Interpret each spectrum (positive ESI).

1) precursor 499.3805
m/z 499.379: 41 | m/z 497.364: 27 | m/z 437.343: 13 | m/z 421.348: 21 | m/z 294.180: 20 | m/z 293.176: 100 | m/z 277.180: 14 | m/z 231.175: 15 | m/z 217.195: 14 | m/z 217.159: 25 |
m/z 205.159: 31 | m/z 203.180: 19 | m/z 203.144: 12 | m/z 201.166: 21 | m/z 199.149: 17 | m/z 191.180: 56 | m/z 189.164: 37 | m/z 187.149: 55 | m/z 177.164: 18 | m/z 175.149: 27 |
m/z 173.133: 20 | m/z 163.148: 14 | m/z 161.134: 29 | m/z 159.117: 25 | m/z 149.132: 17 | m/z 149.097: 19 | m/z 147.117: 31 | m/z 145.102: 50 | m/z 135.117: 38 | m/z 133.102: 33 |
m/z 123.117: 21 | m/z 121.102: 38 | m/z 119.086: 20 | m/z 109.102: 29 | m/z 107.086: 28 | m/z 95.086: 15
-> Peaks explained: 293.176 C17H25O4+, 191.180 C14H23+. The ion is C32H51O4+. Class: Prenol lipids. Confidence 0.99. Elutes at 535 s.

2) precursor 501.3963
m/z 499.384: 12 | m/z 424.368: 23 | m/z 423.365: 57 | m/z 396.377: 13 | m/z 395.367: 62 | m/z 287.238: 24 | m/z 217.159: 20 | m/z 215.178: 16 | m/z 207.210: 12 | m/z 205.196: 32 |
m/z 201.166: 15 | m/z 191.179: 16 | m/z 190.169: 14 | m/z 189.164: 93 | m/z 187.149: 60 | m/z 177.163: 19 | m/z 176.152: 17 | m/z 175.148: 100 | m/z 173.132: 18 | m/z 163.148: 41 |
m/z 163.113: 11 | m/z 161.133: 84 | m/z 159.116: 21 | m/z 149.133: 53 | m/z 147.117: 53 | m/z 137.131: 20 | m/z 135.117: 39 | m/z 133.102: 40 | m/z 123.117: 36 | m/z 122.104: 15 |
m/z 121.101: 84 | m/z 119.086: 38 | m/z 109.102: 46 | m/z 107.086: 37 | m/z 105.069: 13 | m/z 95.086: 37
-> The ion is C32H53O4+. Class: Prenol lipids. Confidence 1.00. Elutes at 582 s.

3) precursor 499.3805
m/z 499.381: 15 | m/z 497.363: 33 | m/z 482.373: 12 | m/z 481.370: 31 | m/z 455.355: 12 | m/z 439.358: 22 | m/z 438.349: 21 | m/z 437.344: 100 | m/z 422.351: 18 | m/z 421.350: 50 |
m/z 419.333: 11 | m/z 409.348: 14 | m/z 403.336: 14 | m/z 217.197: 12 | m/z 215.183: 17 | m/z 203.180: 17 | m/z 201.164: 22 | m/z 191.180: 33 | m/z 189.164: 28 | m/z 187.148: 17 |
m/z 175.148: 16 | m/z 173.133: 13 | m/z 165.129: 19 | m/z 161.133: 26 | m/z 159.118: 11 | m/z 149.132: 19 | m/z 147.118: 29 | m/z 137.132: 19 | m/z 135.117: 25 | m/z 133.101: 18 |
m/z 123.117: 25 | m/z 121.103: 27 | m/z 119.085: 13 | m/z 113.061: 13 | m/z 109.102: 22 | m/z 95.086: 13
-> The ion is C32H51O4+. Confidence 0.97. Elutes at 563 s.

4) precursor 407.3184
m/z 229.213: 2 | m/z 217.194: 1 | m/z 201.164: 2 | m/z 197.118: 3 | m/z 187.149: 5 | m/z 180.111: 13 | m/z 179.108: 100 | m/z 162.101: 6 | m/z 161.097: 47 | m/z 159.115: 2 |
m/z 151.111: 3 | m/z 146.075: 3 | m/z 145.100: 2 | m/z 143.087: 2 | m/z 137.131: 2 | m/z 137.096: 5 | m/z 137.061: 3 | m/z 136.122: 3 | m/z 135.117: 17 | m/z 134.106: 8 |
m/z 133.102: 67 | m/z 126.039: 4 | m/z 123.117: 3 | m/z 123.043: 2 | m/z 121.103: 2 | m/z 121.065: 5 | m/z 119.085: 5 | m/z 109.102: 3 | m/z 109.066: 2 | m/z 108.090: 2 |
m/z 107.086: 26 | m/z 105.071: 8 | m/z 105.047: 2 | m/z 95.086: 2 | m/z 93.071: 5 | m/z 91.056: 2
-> Ion C25H43O4+, likely [M+H]+ of C25H42O4; structure open. Confidence 0.90. Elutes at 577 s.
Ranked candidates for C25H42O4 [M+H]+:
CCCCCCCCCCCCCC(=O)OC1CC(C)(C)C2=CC(=O)OC2(C)C1 (in silico) 0.21
something else 0.79

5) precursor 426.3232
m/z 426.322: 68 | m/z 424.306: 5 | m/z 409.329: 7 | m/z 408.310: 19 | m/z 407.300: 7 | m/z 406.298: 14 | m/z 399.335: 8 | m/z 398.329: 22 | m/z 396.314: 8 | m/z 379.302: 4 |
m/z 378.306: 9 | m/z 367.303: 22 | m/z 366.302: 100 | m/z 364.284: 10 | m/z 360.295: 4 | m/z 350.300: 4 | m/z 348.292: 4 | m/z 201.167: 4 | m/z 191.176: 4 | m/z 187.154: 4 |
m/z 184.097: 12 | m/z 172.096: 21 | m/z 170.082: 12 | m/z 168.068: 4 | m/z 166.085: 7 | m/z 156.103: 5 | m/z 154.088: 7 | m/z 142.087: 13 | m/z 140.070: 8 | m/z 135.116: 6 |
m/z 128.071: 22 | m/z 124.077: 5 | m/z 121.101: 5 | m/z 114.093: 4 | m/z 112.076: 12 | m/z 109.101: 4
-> Peaks explained: 408.310 C24H42NO4+, 398.329 C23H44NO4+, 366.302 C22H40NO3+, 172.096 C8H14NO3+, 142.087 C7H12NO2+, 128.071 C6H10NO2+. Ion formula probably C24H44NO5+. Confidence 0.80. Elutes at 486 s.

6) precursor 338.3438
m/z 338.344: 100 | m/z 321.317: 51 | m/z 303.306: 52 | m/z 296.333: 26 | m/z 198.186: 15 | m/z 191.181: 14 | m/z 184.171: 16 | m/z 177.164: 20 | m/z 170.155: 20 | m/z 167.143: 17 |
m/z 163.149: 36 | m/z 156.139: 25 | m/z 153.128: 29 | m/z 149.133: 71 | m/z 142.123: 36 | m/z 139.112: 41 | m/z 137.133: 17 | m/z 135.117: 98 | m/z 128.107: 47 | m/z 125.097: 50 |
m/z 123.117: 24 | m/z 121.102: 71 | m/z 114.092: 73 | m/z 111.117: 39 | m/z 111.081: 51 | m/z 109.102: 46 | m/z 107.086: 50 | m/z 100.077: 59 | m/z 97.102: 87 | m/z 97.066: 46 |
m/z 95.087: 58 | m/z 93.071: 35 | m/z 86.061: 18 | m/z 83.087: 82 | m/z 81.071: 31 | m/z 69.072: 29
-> Main product ions: 149.133 C11H17+, 135.117 C10H15+, 121.102 C9H13+, 114.092 C6H12NO+, 97.102 C7H13+, 83.087 C6H11+. The ion is C22H44NO+. Class: Fatty Acyls. Confidence 1.00. Elutes at 585 s.

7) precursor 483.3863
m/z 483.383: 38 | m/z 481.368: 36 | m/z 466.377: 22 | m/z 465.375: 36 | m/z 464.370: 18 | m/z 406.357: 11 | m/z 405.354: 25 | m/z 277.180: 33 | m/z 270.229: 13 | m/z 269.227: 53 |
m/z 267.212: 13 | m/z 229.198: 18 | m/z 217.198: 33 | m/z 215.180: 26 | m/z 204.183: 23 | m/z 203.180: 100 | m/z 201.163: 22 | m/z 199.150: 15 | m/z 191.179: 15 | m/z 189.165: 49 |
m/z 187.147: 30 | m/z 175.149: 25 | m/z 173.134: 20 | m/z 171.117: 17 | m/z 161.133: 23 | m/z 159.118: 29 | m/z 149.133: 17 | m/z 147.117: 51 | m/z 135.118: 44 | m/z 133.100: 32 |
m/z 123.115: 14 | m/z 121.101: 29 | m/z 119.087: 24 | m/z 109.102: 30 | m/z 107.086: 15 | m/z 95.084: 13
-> Fragments: 269.227 C20H29+, 203.180 C15H23+, 189.165 C14H21+, 147.117 C11H15+. Ion formula probably C32H51O3+. Confidence 0.88. Elutes at 534 s.
Ranked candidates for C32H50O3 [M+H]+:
C=C(C)C1CCC2(COC(C)=O)CCC3(C)C(CCC4C5(C)CCC(=O)C(C)(C)C5CCC43C)C12 0.10
something else 0.90

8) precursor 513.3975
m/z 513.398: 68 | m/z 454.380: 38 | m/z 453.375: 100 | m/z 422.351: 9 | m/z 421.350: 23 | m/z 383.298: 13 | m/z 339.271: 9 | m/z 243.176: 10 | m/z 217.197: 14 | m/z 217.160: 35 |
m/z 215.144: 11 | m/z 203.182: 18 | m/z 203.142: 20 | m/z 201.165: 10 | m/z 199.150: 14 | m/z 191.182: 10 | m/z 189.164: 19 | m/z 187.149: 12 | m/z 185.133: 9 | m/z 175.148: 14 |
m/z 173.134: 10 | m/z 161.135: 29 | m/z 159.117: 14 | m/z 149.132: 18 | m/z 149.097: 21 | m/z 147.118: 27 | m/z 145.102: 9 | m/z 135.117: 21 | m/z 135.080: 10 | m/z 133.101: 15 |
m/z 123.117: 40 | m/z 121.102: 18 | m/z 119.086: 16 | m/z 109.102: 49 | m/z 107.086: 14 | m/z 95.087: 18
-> The ion is C33H53O4+. Confidence 0.96. Elutes at 569 s.

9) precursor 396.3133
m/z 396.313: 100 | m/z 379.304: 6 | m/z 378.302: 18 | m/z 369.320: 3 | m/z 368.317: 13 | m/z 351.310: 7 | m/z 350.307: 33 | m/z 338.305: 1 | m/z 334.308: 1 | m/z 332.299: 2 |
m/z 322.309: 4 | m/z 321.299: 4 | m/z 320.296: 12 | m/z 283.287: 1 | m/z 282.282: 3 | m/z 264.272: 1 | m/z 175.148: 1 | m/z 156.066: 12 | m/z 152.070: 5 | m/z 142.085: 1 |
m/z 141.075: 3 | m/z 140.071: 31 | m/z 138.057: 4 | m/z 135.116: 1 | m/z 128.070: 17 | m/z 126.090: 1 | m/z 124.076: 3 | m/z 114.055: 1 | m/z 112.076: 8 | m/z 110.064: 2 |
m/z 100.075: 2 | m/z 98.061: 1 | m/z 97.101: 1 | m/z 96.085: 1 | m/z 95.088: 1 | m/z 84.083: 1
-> The ion is C23H42NO4+. Confidence 0.99. Elutes at 539 s.

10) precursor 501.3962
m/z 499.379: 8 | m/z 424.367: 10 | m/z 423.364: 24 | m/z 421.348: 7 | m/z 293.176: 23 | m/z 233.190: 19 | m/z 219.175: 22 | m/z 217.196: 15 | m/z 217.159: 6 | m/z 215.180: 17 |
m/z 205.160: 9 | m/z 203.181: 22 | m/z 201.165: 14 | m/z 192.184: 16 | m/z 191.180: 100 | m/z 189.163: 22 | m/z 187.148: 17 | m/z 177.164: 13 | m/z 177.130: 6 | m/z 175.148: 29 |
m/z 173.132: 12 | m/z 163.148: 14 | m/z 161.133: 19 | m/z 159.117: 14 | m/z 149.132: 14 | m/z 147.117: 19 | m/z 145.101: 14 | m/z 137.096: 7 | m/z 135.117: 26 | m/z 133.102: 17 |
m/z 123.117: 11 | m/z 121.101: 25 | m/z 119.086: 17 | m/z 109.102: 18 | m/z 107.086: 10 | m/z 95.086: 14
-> The ion is C32H53O4+. Class: Prenol lipids. Confidence 1.00. Elutes at 537 s.

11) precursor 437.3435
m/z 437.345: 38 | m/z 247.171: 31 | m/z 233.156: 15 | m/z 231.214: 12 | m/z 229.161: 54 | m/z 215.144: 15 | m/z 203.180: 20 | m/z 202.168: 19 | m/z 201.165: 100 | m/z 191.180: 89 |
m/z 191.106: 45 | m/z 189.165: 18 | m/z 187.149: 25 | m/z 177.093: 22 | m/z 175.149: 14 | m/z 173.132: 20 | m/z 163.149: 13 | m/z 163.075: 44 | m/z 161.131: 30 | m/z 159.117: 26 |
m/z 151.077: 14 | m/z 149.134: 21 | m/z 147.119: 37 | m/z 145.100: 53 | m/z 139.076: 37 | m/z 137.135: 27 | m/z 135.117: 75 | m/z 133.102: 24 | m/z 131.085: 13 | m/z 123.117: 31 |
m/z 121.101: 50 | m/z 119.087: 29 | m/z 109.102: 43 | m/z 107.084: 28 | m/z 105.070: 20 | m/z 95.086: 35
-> Fragments: 201.165 C15H21+, 191.180 C14H23+. The ion is C30H45O2+. Confidence 0.97. Elutes at 549 s.

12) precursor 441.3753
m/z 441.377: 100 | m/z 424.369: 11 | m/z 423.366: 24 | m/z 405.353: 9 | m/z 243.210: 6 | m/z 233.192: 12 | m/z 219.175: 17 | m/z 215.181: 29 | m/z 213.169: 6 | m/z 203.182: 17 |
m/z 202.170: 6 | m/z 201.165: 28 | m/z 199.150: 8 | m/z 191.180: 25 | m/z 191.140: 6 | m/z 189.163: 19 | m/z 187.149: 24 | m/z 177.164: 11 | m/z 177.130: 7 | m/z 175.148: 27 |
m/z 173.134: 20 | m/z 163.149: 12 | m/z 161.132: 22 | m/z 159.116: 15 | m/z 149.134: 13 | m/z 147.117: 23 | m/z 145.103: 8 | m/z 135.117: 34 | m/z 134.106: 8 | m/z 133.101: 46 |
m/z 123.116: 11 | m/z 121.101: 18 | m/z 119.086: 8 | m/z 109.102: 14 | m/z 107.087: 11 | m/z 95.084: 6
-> Assigned ions: 215.181 C16H23+, 201.165 C15H21+, 135.117 C10H15+, 133.101 C10H13+. The ion is C30H49O2+. Confidence 1.00. Elutes at 521 s.

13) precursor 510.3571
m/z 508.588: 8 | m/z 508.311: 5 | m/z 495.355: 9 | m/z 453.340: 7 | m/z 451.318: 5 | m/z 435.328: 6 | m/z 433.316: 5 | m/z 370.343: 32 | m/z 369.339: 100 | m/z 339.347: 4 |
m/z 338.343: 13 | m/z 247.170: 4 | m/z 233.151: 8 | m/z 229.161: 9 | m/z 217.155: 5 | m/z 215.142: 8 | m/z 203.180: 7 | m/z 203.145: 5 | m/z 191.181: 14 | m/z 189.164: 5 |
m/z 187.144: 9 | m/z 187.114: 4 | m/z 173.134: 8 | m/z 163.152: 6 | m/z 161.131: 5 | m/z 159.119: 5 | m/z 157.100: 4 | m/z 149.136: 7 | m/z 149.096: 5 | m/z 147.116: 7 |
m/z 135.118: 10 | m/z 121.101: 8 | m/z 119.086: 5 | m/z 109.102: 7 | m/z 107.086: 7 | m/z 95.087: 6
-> lysophosphatidylethanolamine; LPE 20:0; C25H52NO7P; [M+H]+. Elutes at 495 s.

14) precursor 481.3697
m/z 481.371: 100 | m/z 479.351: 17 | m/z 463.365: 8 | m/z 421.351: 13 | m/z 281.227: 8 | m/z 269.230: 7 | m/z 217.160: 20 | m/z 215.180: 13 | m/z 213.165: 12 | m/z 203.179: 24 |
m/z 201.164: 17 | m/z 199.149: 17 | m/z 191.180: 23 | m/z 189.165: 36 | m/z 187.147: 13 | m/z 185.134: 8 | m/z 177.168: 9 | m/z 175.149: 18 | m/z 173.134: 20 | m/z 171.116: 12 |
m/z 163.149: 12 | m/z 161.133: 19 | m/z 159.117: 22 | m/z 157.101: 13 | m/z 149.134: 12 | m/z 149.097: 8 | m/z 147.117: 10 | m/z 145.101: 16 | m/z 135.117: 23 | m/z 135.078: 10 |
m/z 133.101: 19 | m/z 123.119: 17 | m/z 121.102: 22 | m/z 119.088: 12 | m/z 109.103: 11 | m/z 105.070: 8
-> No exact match. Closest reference: 3-Hydroxy-11-ursen-28,13-olide, CC1CCC23CCC4(C)C5(C)CCC6C(C)(C)C(O)CCC6(C)C5C=CC4(OC2=O)C3C1C ([M+H]+ 455.3520), shifted by +26.0157 (+C2H2). 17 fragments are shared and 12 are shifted. Likely C32H48O3, observed as [M+H]+. The formula is firmer than the structure. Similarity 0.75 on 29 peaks. Elutes at 531 s.

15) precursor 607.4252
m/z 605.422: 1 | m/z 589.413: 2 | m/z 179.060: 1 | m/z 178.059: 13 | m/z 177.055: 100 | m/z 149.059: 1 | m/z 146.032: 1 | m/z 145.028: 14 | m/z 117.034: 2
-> The ion is C35H59O8+. Class: Cinnamic acids and derivatives. Confidence 0.99. Elutes at 566 s.

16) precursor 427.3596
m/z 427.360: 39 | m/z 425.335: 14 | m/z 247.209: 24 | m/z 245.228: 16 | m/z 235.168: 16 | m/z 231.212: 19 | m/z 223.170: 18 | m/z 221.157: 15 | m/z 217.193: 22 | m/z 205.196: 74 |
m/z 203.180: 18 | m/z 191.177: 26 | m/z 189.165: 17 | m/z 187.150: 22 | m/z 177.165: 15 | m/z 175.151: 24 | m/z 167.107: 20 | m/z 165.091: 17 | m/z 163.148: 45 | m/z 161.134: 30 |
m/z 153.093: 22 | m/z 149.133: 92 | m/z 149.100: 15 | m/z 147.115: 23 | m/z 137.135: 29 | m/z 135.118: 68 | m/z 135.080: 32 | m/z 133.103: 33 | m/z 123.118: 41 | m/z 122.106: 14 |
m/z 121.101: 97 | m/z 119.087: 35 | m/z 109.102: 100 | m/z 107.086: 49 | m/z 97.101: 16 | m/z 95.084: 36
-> The ion is C29H47O2+. Confidence 0.99. Elutes at 562 s.

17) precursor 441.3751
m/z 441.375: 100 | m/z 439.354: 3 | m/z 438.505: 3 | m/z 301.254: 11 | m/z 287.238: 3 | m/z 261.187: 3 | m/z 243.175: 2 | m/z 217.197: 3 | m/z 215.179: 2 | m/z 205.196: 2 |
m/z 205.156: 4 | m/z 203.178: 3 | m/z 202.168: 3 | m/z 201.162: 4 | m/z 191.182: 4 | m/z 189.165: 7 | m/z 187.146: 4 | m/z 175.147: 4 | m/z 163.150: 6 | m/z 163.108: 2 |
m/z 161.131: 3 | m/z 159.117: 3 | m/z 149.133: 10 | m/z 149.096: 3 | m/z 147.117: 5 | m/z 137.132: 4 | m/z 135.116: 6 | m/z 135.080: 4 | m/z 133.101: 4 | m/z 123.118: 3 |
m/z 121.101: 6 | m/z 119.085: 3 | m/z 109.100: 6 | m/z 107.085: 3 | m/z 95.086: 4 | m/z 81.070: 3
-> Ion C30H49O2+, likely [M+H]+ of C30H48O2; structure open. Class: Prenol lipids. Confidence 0.91. Elutes at 557 s.

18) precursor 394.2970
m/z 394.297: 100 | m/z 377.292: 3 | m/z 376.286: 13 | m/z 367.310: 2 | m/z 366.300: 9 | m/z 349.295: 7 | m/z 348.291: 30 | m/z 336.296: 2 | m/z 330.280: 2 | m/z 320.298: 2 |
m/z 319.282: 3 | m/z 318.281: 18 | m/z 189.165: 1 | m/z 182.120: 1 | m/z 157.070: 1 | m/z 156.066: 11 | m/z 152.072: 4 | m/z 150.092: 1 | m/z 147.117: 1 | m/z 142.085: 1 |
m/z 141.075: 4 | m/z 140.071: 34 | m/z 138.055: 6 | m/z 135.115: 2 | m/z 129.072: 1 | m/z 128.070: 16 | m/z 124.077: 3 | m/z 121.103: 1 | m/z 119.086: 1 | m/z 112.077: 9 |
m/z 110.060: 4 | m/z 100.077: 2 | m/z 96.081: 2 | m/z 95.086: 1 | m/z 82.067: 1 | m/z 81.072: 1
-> Ion formula probably C23H40NO4+. Confidence 0.53. Elutes at 513 s.

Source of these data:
Source given for the study: food metagenome
Instrument: maXis
Method: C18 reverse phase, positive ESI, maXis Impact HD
Material: food
Data set: GFOP - Food - Plate1-26;28
Keywords: Food, Global FoodOmics, GFOP, Beverage
Repository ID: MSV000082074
